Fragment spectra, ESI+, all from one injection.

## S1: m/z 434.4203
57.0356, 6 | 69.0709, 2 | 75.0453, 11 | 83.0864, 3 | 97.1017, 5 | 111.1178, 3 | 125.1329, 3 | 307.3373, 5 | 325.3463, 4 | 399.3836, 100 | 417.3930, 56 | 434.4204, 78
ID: C25H56NO4+; most likely C25H52O4 as [M+NH4]+. No structure assigned. Observed at 5.0 min.
Peak formulas, by exact mass: 434.4204 = C25H56NO4+ (precursor); 417.3930 = C25H53O4+ (NH3 lost); 399.3836 = C25H51O3+ (H2O + NH3 lost); 325.3463 = C22H45O+; 307.3373 = C22H43+; 97.1017 = C7H13+
Candidates for C25H52O4 [M+NH4]+, with the chance of each: 3-[(2R)-2-hydroxydocosoxy]propane-1,2-diol, CCCCCCCCCCCCCCCCCCCCC(O)COCC(O)CO, p=0.45; other, p=0.55

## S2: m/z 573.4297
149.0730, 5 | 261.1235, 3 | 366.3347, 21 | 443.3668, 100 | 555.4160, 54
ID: C31H61N2O5S+; most likely C31H60N2O5S as [M+H]+. No structure assigned. Class: Fatty Acyls. Observed at 5.0 min.
Peak formulas, by exact mass: 555.4160 = C31H59N2O4S+ (H2O lost); 443.3668 = C25H51N2O2S+; 366.3347 = C23H44NO2+
Candidates for C31H60N2O5S [M+H]+, with the chance of each: CCCCCCCCCCCCCCCCCCCC(=O)SCCNC(=O)CCNC(=O)C(O)C(C)(C)CO (in silico), p=0.21; other, p=0.79

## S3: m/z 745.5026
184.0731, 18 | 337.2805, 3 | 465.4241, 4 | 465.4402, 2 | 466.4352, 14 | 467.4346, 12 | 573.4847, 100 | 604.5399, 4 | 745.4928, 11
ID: Tentative composition C40H74O10P+. Observed at 4.9 min.
Peak formulas, by exact mass: 745.4928 = C40H74O10P+ (precursor); 573.4847 = C37H65O4+; 184.0731 = C9H12O4+•

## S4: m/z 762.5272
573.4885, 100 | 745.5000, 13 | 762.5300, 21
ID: C40H77NO10P+; most likely C40H73O10P as [M+NH4]+. No structure assigned. Observed at 4.9 min.
Peak formulas, by exact mass: 762.5300 = C40H77NO10P+ (precursor); 745.5000 = C40H74O10P+ (NH3 lost); 573.4885 = C37H65O4+

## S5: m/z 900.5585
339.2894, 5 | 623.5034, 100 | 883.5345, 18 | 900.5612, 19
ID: C47H83NO13P+; most likely C47H79O13P as [M+NH4]+. No structure assigned. Observed at 4.9 min.
Peak formulas, by exact mass: 900.5612 = C47H83NO13P+ (precursor); 883.5345 = C47H80O13P+ (NH3 lost); 339.2894 = C21H39O3+

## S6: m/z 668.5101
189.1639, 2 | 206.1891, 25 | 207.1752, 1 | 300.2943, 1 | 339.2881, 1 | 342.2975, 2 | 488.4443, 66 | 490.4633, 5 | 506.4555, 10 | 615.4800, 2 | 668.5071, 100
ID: Ion formula C38H70NO8+; adduct and structure open. Observed at 5.0 min.
Peak formulas, by exact mass: 668.5071 = C38H70NO8+ (precursor); 506.4555 = C32H60NO3+; 490.4633 = C32H60NO2+; 488.4443 = C32H58NO2+; 206.1891 = C14H24N+

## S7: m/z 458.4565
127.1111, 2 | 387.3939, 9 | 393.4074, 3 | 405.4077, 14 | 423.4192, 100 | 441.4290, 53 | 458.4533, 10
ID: Ion formula C28H60NO3+; adduct and structure open. Observed at 5.0 min.
Peak formulas, by exact mass: 458.4533 = C28H60NO3+ (precursor); 441.4290 = C28H57O3+ (NH3 lost); 423.4192 = C28H55O2+ (H2O + NH3 lost); 405.4077 = C28H53O+ (2 H2O + NH3 lost)

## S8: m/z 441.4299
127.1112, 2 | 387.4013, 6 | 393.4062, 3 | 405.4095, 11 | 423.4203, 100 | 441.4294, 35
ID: Ion formula C28H57O3+; adduct and structure open. Possibly an in-source product of S7. Observed at 5.0 min.
Peak formulas, by exact mass: 441.4294 = C28H57O3+ (precursor); 423.4203 = C28H55O2+ (H2O lost); 405.4095 = C28H53O+ (2 H2O lost)

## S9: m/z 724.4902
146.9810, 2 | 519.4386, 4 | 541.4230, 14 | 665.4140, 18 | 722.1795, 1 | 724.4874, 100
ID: C38H72NNaO8P+; most likely C38H72NO8P as [M+Na]+. No structure assigned. Observed at 5.1 min.
Peak formulas, by exact mass: 724.4874 = C38H72NNaO8P+ (precursor); 665.4140 = C35H63NaO8P+ (C3H9N lost); 146.9810 = C2H5NaO4P+

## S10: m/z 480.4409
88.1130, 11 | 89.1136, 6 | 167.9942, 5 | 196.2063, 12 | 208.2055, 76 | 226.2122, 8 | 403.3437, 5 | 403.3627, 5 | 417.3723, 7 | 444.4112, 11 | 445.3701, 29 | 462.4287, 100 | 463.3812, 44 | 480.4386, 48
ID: Ion formula C28H59NNaO3+; adduct and structure open. This ion alone may not settle the call. Observed at 5.0 min.
Peak formulas, by exact mass: 480.4386 = C28H59NNaO3+ (precursor); 462.4287 = C28H57NNaO2+ (H2O lost); 208.2055 = C14H26N+; 196.2063 = C13H26N+

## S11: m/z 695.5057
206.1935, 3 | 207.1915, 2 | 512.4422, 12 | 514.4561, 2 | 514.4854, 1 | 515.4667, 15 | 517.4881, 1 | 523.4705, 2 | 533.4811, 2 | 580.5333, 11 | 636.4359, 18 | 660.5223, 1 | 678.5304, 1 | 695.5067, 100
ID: [M+Na]+ of SM 32:2;O2, C37H73N2O6P. Observed at 5.1 min.
Peak formulas, by exact mass: 695.5067 = C37H73N2NaO6P+ (precursor); 636.4359 = C34H64NNaO6P+ (C3H9N lost)

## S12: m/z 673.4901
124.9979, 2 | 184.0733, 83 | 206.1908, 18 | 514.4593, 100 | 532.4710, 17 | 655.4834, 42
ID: Ion formula C36H70N2O7P+; adduct and structure open. Observed at 4.9 min.
Peak formulas, by exact mass: 655.4834 = C36H68N2O6P+ (H2O lost); 532.4710 = C34H62NO3+; 514.4593 = C34H60NO2+; 206.1908 = C14H24N+; 184.0733 = C5H15NO4P+

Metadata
Organism or sample type: Aedes albopictus
Study design: Aedes albopictus were reared under short-day (diapause-inducing) or long-day (diapause-averting) photoperiod. Eggs were snap-frozen 11 days after oviposition. The study compares metabolomic and lipidomic profiles of diapausing and non-diapausing eggs.
This injection: method: QTOF positive mode; time: 11 days post-oviposition; treatment: short day photoperiod (8h light:16h dark), diapause; material: eggs
Project: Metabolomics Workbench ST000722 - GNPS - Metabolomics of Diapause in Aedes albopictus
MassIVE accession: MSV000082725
